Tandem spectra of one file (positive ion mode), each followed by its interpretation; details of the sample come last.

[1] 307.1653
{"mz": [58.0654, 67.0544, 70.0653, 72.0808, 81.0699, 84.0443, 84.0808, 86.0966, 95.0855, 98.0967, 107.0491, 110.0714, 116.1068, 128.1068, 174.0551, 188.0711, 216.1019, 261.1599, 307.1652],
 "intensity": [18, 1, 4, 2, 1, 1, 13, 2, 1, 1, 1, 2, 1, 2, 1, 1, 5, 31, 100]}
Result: Ion formula C16H23N2O4+; adduct and structure open. Observed at 1.3 min.
Peak formulas, by exact mass: m/z 307.1652 precursor; m/z 261.1599 C15H21N2O2+ loss of CH2O2; m/z 216.1019 C13H14NO2+ loss of C3H9NO2; m/z 128.1068 C7H14NO+; m/z 116.1068 C6H14NO+; m/z 98.0967 C6H12N+; m/z 95.0855 C7H11+; m/z 86.0966 C5H12N+; m/z 84.0808 C5H10N+; m/z 84.0443 C4H6NO+; m/z 81.0699 C6H9+; m/z 72.0808 C4H10N+; m/z 70.0653 C4H8N+; m/z 67.0544 C5H7+; m/z 58.0654 C3H8N+

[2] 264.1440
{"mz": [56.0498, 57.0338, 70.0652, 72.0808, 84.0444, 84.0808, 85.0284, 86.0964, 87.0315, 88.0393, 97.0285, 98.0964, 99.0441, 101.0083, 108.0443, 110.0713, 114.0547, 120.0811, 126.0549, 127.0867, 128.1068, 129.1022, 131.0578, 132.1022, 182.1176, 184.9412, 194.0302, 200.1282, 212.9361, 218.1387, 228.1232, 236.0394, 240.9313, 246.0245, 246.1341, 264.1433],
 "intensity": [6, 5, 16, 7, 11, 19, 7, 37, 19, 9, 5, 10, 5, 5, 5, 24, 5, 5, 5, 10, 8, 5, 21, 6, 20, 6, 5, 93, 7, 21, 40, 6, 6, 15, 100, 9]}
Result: Ion C11H22NO6+, likely [M+H]+ of C11H21NO6; structure open. Class: Carboxylic acids and derivatives. Observed at 0.6 min.
Peak formulas, by exact mass: m/z 264.1433 precursor; m/z 246.1341 C11H20NO5+ loss of H2O; m/z 228.1232 C11H18NO4+ loss of 2 H2O; m/z 218.1387 C10H20NO4+ loss of CH2O2; m/z 200.1282 C10H18NO3+ loss of CH2O2 + H2O; m/z 182.1176 C10H16NO2+ loss of CH6O4; m/z 132.1022 C6H14NO2+; m/z 128.1068 C7H14NO+; m/z 126.0549 C6H8NO2+; m/z 120.0811 C8H10N+; m/z 114.0547 C5H8NO2+; m/z 108.0443 C6H6NO+; m/z 99.0441 C5H7O2+; m/z 98.0964 C6H12N+; m/z 97.0285 C5H5O2+; m/z 88.0393 C3H6NO2+; m/z 86.0964 C5H12N+; m/z 85.0284 C4H5O2+; m/z 84.0808 C5H10N+; m/z 84.0444 C4H6NO+; m/z 72.0808 C4H10N+; m/z 70.0652 C4H8N+; m/z 57.0338 C3H5O+; m/z 56.0498 C3H6N+
Ranked candidates for C11H21NO6 [M+H]+: CC(C)CC(NCC(=O)C(O)C(O)CO)C(=O)O (0.42); CC(C)CC(NCC1(O)OCC(O)C1O)C(=O)O (in silico) (0.06); CCC(C)C(NCC(=O)C(O)C(O)CO)C(=O)O (0.04); not listed (0.48)

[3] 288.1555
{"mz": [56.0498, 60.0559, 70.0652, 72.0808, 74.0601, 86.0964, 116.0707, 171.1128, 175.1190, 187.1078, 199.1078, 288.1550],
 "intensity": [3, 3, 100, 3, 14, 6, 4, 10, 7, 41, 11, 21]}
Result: Ion C12H22N3O5+, likely [M+H]+ of C12H21N3O5; structure open. Observed at 0.4 min.
Peak formulas, by exact mass: m/z 288.1550 precursor; m/z 199.1078 C9H15N2O3+ loss of C3H7NO2; m/z 187.1078 C8H15N2O3+; m/z 171.1128 C8H15N2O2+; m/z 116.0707 C5H10NO2+; m/z 86.0964 C5H12N+; m/z 74.0601 C3H8NO+; m/z 70.0652 C4H8N+

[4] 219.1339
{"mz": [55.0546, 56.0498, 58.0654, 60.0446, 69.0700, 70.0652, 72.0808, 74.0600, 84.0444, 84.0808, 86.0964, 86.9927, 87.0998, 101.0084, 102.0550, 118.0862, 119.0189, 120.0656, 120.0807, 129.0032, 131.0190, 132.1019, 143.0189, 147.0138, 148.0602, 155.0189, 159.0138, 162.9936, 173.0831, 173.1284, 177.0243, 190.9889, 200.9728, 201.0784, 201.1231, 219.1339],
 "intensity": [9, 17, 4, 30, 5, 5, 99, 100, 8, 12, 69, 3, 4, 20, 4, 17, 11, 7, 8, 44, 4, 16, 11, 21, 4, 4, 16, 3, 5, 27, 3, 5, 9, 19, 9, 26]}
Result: Ion C9H19N2O4+, likely [M+H]+ of C9H18N2O4; structure open. Class: Carboxylic acids and derivatives. Observed at 0.5 min.
Peak formulas, by exact mass: m/z 219.1339 precursor; m/z 201.1231 C9H17N2O3+ loss of H2O; m/z 173.1284 C8H17N2O2+ loss of CH2O2; m/z 132.1019 C6H14NO2+ loss of C3H5NO2; m/z 120.0807 C8H10N+ loss of CH9NO4; m/z 120.0656 C4H10NO3+ loss of C5H9NO; m/z 118.0862 C5H12NO2+; m/z 86.0964 C5H12N+; m/z 84.0808 C5H10N+; m/z 84.0444 C4H6NO+; m/z 74.0600 C3H8NO+; m/z 72.0808 C4H10N+; m/z 70.0652 C4H8N+; m/z 69.0700 C5H9+; m/z 60.0446 C2H6NO+; m/z 56.0498 C3H6N+; m/z 55.0546 C4H7+

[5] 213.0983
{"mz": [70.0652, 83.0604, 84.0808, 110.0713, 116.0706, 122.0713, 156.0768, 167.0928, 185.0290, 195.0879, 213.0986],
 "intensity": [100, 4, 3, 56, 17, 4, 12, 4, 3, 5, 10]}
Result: Ion C8H13N4O3+, likely [M+H]+ of C8H12N4O3; structure open. Class: Carboxylic acids and derivatives. Observed at 0.4 min.
Peak formulas, by exact mass: m/z 213.0986 precursor; m/z 195.0879 C8H11N4O2+ loss of H2O; m/z 156.0768 C6H10N3O2+ loss of C2H3NO; m/z 122.0713 C6H8N3+ loss of C2H5NO3; m/z 116.0706 C5H10NO2+ loss of C3H3N3O; m/z 110.0713 C5H8N3+; m/z 70.0652 C4H8N+
Ranked candidates for C8H12N4O3 [M+H]+: Histidylglycine, NC(Cc1c[nH]cn1)C(=O)NCC(=O)O (0.09); Gly-his, NCC(=O)NC(Cc1cnc[nH]1)C(=O)O (0.07); not listed (0.84)

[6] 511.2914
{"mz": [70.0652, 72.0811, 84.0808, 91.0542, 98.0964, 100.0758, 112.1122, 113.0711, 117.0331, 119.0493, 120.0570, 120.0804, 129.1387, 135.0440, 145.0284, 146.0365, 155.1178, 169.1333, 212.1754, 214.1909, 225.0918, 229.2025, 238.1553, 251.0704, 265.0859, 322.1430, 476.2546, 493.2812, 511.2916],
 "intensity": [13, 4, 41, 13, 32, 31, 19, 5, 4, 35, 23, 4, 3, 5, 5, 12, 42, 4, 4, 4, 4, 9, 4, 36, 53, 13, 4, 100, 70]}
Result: Ion C28H39N4O5+, likely [M+H]+ of C28H38N4O5; structure open. Observed at 1.6 min.
Peak formulas, by exact mass: m/z 511.2916 precursor; m/z 493.2812 C28H37N4O4+ loss of H2O; m/z 322.1430 C20H20NO3+; m/z 265.0859 C17H13O3+; m/z 251.0704 C16H11O3+; m/z 238.1553 C12H20N3O2+; m/z 229.2025 C11H25N4O+; m/z 214.1909 C11H24N3O+; m/z 155.1178 C8H15N2O+; m/z 146.0365 C9H6O2+•; m/z 145.0284 C9H5O2+; m/z 135.0440 C8H7O2+; m/z 120.0570 C8H8O+•; m/z 119.0493 C8H7O+; m/z 117.0331 C8H5O+; m/z 113.0711 C5H9N2O+; m/z 112.1122 C7H14N+; m/z 100.0758 C5H10NO+; m/z 98.0964 C6H12N+; m/z 91.0542 C7H7+; m/z 84.0808 C5H10N+; m/z 72.0811 C4H10N+; m/z 70.0652 C4H8N+

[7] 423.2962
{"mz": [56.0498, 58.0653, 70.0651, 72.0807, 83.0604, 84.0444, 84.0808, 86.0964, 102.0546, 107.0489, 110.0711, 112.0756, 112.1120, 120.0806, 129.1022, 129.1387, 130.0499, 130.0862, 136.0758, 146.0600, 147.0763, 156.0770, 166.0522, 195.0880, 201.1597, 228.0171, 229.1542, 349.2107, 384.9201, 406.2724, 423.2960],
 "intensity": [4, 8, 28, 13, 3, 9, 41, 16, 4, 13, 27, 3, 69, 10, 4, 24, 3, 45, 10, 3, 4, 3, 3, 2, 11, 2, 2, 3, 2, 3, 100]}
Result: Ion C22H39N4O4+; neutral C22H38N4O4, RDBE 6; structure open. Observed at 1.5 min.
Peak formulas, by exact mass: m/z 423.2960 precursor; m/z 201.1597 C10H21N2O2+; m/z 147.0763 C5H11N2O3+; m/z 136.0758 C8H10NO+; m/z 130.0862 C6H12NO2+; m/z 130.0499 C5H8NO3+; m/z 129.1387 C7H17N2+; m/z 129.1022 C6H13N2O+; m/z 120.0806 C8H10N+; m/z 112.1120 C7H14N+; m/z 110.0711 C5H8N3+; m/z 107.0489 C7H7O+; m/z 102.0546 C4H8NO2+; m/z 86.0964 C5H12N+; m/z 84.0808 C5H10N+; m/z 84.0444 C4H6NO+; m/z 83.0604 C4H7N2+; m/z 72.0807 C4H10N+; m/z 70.0651 C4H8N+; m/z 58.0653 C3H8N+; m/z 56.0498 C3H6N+

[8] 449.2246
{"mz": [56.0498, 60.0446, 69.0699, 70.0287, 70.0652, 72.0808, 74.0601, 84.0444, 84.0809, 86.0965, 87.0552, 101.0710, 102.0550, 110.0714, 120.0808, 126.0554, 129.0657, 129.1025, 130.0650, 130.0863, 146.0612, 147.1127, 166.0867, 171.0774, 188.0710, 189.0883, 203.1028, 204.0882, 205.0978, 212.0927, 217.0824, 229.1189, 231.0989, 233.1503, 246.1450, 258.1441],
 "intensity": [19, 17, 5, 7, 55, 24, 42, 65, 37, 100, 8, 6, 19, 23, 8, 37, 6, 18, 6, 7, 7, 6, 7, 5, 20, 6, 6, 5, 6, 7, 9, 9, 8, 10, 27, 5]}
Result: Ion C18H33N4O9+, likely [M+H]+ of C18H32N4O9; structure open. Observed at 1.2 min.
Peak formulas, by exact mass: m/z 258.1441 C11H20N3O4+; m/z 246.1450 C10H20N3O4+; m/z 233.1503 C10H21N2O4+; m/z 229.1189 C10H17N2O4+; m/z 217.0824 C8H13N2O5+; m/z 212.0927 C10H14NO4+; m/z 205.0978 C11H13N2O2+; m/z 203.1028 C8H15N2O4+; m/z 188.0710 C11H10NO2+; m/z 171.0774 C7H11N2O3+; m/z 166.0867 C9H12NO2+; m/z 147.1127 C6H15N2O2+; m/z 130.0863 C6H12NO2+; m/z 130.0650 C9H8N+; m/z 129.1025 C6H13N2O+; m/z 129.0657 C5H9N2O2+; m/z 126.0554 C6H8NO2+; m/z 120.0808 C8H10N+; m/z 110.0714 C5H8N3+; m/z 102.0550 C4H8NO2+; m/z 101.0710 C4H9N2O+; m/z 87.0552 C3H7N2O+; m/z 86.0965 C5H12N+; m/z 84.0809 C5H10N+; m/z 84.0444 C4H6NO+; m/z 74.0601 C3H8NO+; m/z 72.0808 C4H10N+; m/z 70.0652 C4H8N+; m/z 70.0287 C3H4NO+; m/z 69.0699 C5H9+; m/z 60.0446 C2H6NO+; m/z 56.0498 C3H6N+

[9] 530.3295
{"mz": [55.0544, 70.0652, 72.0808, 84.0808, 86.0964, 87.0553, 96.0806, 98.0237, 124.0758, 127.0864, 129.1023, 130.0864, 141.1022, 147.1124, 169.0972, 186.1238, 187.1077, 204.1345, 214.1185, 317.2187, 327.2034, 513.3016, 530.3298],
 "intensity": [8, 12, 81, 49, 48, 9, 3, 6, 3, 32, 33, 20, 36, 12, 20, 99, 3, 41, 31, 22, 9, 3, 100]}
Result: Ion C23H44N7O7+, likely [M+H]+ of C23H43N7O7; structure open. Class: Polypeptides. Observed at 1.5 min.
Peak formulas, by exact mass: m/z 530.3298 precursor; m/z 327.2034 C15H27N4O4+; m/z 317.2187 C14H29N4O4+; m/z 214.1185 C9H16N3O3+; m/z 204.1345 C8H18N3O3+; m/z 186.1238 C8H16N3O2+; m/z 169.0972 C8H13N2O2+; m/z 147.1124 C6H15N2O2+; m/z 141.1022 C7H13N2O+; m/z 130.0864 C6H12NO2+; m/z 129.1023 C6H13N2O+; m/z 127.0864 C6H11N2O+; m/z 98.0237 C4H4NO2+; m/z 87.0553 C3H7N2O+; m/z 86.0964 C5H12N+; m/z 84.0808 C5H10N+; m/z 72.0808 C4H10N+; m/z 70.0652 C4H8N+; m/z 55.0544 C4H7+

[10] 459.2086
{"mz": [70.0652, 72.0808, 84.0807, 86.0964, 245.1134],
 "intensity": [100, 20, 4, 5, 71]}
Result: Ion formula C19H31N4O9+; adduct and structure open. Class: Polypeptides. Observed at 0.9 min.
Peak formulas, by exact mass: m/z 245.1134 C10H17N2O5+; m/z 86.0964 C5H12N+; m/z 72.0808 C4H10N+; m/z 70.0652 C4H8N+

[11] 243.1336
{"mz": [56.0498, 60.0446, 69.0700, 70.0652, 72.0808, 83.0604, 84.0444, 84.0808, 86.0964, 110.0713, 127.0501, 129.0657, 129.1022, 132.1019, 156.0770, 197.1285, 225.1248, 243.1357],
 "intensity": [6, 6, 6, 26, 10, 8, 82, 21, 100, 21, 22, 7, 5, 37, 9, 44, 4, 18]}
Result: Ion formula C11H19N2O4+; adduct and structure open. Class: Carboxylic acids and derivatives. Observed at 0.8 min.
Peak formulas, by exact mass: m/z 243.1357 precursor; m/z 197.1285 C10H17N2O2+ loss of CH2O2; m/z 132.1019 C6H14NO2+; m/z 129.1022 C6H13N2O+; m/z 129.0657 C5H9N2O2+; m/z 127.0501 C5H7N2O2+; m/z 86.0964 C5H12N+; m/z 84.0808 C5H10N+; m/z 84.0444 C4H6NO+; m/z 83.0604 C4H7N2+; m/z 72.0808 C4H10N+; m/z 70.0652 C4H8N+; m/z 69.0700 C5H9+; m/z 60.0446 C2H6NO+; m/z 56.0498 C3H6N+

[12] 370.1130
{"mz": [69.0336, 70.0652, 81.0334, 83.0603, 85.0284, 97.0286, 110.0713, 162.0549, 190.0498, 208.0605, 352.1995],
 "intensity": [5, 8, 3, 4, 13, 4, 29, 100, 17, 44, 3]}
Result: Ion C16H20NO9+, likely [M+H]+ of C16H19NO9; structure open. Observed at 1.4 min.
Peak formulas, by exact mass: m/z 208.0605 C10H10NO4+; m/z 190.0498 C10H8NO3+; m/z 162.0549 C9H8NO2+; m/z 97.0286 C5H5O2+; m/z 85.0284 C4H5O2+; m/z 70.0652 C4H8N+; m/z 69.0336 C4H5O+
Ranked candidates for C16H19NO9 [M+H]+: 7-hydroxy-2-oxindole-3-acetic acid beta-glucoside, O=C(O)CC1C(=O)Nc2c(OC3OC(CO)C(O)C(O)C3O)cccc21 (0.22); not listed (0.78)

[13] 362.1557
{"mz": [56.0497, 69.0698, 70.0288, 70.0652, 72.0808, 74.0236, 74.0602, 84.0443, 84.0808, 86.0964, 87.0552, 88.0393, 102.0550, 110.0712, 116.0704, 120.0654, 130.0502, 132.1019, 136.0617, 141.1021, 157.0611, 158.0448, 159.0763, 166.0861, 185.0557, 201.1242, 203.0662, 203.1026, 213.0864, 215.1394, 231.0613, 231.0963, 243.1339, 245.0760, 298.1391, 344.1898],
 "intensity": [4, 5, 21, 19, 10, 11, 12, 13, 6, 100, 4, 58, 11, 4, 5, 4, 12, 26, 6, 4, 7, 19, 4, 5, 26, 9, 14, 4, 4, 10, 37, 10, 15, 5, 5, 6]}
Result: Ion C14H24N3O8+, likely [M+H]+ of C14H23N3O8; structure open. Class: Polypeptides. Observed at 1.4 min.
Peak formulas, by exact mass: m/z 298.1391 C13H20N3O5+ loss of CH2O2 + H2O; m/z 245.0760 C9H13N2O6+; m/z 243.1339 C11H19N2O4+; m/z 231.0613 C8H11N2O6+; m/z 215.1394 C10H19N2O3+; m/z 213.0864 C9H13N2O4+; m/z 203.0662 C7H11N2O5+; m/z 201.1242 C9H17N2O3+; m/z 185.0557 C7H9N2O4+; m/z 166.0861 C9H12NO2+; m/z 158.0448 C6H8NO4+; m/z 157.0611 C6H9N2O3+; m/z 132.1019 C6H14NO2+; m/z 130.0502 C5H8NO3+; m/z 116.0704 C5H10NO2+; m/z 102.0550 C4H8NO2+; m/z 88.0393 C3H6NO2+; m/z 87.0552 C3H7N2O+; m/z 86.0964 C5H12N+; m/z 84.0808 C5H10N+; m/z 84.0443 C4H6NO+; m/z 74.0602 C3H8NO+; m/z 74.0236 C2H4NO2+; m/z 72.0808 C4H10N+; m/z 70.0652 C4H8N+; m/z 70.0288 C3H4NO+; m/z 69.0698 C5H9+; m/z 56.0497 C3H6N+
Ranked candidates for C14H23N3O8 [M+H]+: Asp-Asp-Ile, CCC(C)C(NC(=O)C(CC(=O)O)NC(=O)C(N)CC(=O)O)C(=O)O (0.15); Asp-Asp-Leu, CC(C)CC(NC(=O)C(CC(=O)O)NC(=O)C(N)CC(=O)O)C(=O)O (0.05); not listed (0.80)

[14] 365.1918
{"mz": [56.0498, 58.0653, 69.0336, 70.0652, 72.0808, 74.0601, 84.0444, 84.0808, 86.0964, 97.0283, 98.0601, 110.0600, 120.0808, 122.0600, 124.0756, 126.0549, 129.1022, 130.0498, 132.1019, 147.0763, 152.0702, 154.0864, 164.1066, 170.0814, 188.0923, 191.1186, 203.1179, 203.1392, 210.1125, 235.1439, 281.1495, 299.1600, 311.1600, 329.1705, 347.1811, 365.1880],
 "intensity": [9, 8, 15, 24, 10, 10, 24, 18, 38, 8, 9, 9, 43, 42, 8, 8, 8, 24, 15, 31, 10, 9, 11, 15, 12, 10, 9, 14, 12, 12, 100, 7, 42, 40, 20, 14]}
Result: Ion C15H29N2O8+, likely [M+H]+ of C15H28N2O8; structure open. Class: Carboxylic acids and derivatives. Observed at 1.0 min.
Peak formulas, by exact mass: m/z 365.1880 precursor; m/z 347.1811 C15H27N2O7+ loss of H2O; m/z 329.1705 C15H25N2O6+ loss of 2 H2O; m/z 311.1600 C15H23N2O5+ loss of 3 H2O; m/z 299.1600 C14H23N2O5+ loss of CH6O3; m/z 281.1495 C14H21N2O4+ loss of CH8O4; m/z 235.1439 C13H19N2O2+; m/z 203.1392 C9H19N2O3+; m/z 203.1179 C12H15N2O+; m/z 191.1186 C11H15N2O+; m/z 188.0923 C8H14NO4+; m/z 170.0814 C8H12NO3+; m/z 164.1066 C10H14NO+; m/z 154.0864 C8H12NO2+; m/z 152.0702 C8H10NO2+; m/z 147.0763 C5H11N2O3+; m/z 132.1019 C6H14NO2+; m/z 130.0498 C5H8NO3+; m/z 129.1022 C6H13N2O+; m/z 126.0549 C6H8NO2+; m/z 124.0756 C7H10NO+; m/z 122.0600 C7H8NO+; m/z 120.0808 C8H10N+; m/z 110.0600 C6H8NO+; m/z 98.0601 C5H8NO+; m/z 97.0283 C5H5O2+; m/z 86.0964 C5H12N+; m/z 84.0808 C5H10N+; m/z 84.0444 C4H6NO+; m/z 74.0601 C3H8NO+; m/z 72.0808 C4H10N+; m/z 70.0652 C4H8N+; m/z 69.0336 C4H5O+; m/z 58.0653 C3H8N+; m/z 56.0498 C3H6N+

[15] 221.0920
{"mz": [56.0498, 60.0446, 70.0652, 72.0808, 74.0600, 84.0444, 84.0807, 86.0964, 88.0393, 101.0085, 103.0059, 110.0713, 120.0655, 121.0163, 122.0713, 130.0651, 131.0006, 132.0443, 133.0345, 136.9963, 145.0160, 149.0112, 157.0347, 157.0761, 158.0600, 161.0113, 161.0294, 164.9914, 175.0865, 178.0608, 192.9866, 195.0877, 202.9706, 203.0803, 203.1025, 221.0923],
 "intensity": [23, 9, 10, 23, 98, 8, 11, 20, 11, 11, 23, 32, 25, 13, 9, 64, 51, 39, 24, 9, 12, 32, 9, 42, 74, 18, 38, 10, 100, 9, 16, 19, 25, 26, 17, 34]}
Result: Ion formula C11H13N2O3+; adduct and structure open. Observed at 0.4 min.
Peak formulas, by exact mass: m/z 221.0923 precursor; m/z 175.0865 C10H11N2O+ loss of CH2O2; m/z 158.0600 C10H8NO+ loss of CH5NO2; m/z 157.0761 C10H9N2+ loss of CH2O2 + H2O; m/z 132.0443 C8H6NO+ loss of C3H7NO2; m/z 130.0651 C9H8N+ loss of C2H5NO3; m/z 88.0393 C3H6NO2+; m/z 84.0807 C5H10N+; m/z 84.0444 C4H6NO+; m/z 74.0600 C3H8NO+; m/z 70.0652 C4H8N+; m/z 60.0446 C2H6NO+; m/z 56.0498 C3H6N+

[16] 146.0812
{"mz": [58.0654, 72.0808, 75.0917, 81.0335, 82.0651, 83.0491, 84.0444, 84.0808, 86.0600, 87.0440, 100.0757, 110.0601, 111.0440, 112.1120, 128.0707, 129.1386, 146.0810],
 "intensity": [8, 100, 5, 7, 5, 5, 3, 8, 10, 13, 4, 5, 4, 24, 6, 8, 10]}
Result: Ion C6H12NO3+, likely [M+H]+ of C6H11NO3; structure open. Class: Carboxylic acids and derivatives. Observed at 0.4 min.
Peak formulas, by exact mass: m/z 146.0810 precursor; m/z 128.0707 C6H10NO2+ loss of H2O; m/z 111.0440 C6H7O2+ loss of H2O + NH3; m/z 110.0601 C6H8NO+ loss of 2 H2O; m/z 100.0757 C5H10NO+ loss of CH2O2; m/z 87.0440 C4H7O2+ loss of C2H5NO; m/z 86.0600 C4H8NO+ loss of C2H4O2; m/z 84.0808 C5H10N+ loss of CH2O3; m/z 83.0491 C5H7O+ loss of CH5NO2; m/z 82.0651 C5H8N+ loss of CH2O2 + H2O; m/z 81.0335 C5H5O+ loss of CH7NO2; m/z 72.0808 C4H10N+ loss of C2H2O3; m/z 58.0654 C3H8N+ loss of C3H4O3

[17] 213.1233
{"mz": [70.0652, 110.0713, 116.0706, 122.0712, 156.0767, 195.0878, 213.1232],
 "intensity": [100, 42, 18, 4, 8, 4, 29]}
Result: Ion C10H17N2O3+, likely [M+H]+ of C10H16N2O3; structure open. Class: Carboxylic acids and derivatives. Observed at 0.4 min.
Peak formulas, by exact mass: m/z 213.1232 precursor; m/z 116.0706 C5H10NO2+ loss of C5H7NO; m/z 70.0652 C4H8N+
Ranked candidates for C10H16N2O3 [M+H]+: Pro-Pro, O=C(O)C1CCCN1C(=O)C1CCCN1 (0.41); not listed (0.59)

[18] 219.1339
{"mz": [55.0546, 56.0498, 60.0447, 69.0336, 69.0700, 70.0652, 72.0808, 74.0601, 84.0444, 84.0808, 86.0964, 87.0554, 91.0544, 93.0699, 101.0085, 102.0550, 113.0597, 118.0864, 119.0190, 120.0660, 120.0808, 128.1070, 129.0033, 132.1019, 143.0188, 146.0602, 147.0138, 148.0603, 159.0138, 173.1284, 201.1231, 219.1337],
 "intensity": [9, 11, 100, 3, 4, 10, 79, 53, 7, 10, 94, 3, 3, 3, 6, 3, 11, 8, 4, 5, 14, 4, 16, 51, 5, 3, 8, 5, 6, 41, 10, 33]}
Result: Ion formula C9H19N2O4+; adduct and structure open. Class: Carboxylic acids and derivatives. Observed at 0.9 min.
Peak formulas, by exact mass: m/z 219.1337 precursor; m/z 201.1231 C9H17N2O3+ loss of H2O; m/z 173.1284 C8H17N2O2+ loss of CH2O2; m/z 148.0603 C5H10NO4+ loss of C4H9N; m/z 132.1019 C6H14NO2+ loss of C3H5NO2; m/z 128.1070 C7H14NO+ loss of C2H5NO3; m/z 120.0808 C8H10N+ loss of CH9NO4; m/z 120.0660 C4H10NO3+ loss of C5H9NO; m/z 118.0864 C5H12NO2+; m/z 113.0597 C6H9O2+; m/z 86.0964 C5H12N+; m/z 84.0808 C5H10N+; m/z 84.0444 C4H6NO+; m/z 74.0601 C3H8NO+; m/z 72.0808 C4H10N+; m/z 70.0652 C4H8N+; m/z 69.0700 C5H9+; m/z 60.0447 C2H6NO+; m/z 56.0498 C3H6N+; m/z 55.0546 C4H7+

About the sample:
Organism: Mus musculus
Acquired on: Q Exactive
Study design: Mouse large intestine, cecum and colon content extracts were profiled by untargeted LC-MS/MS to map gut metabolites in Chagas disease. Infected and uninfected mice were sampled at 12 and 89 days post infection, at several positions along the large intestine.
Time: 89 days post infection
Material: colon contents
Method: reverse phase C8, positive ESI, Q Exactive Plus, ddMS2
Treatment: uninfected control
Data set: Mice GIMap Large-Intestine Positive
MassIVE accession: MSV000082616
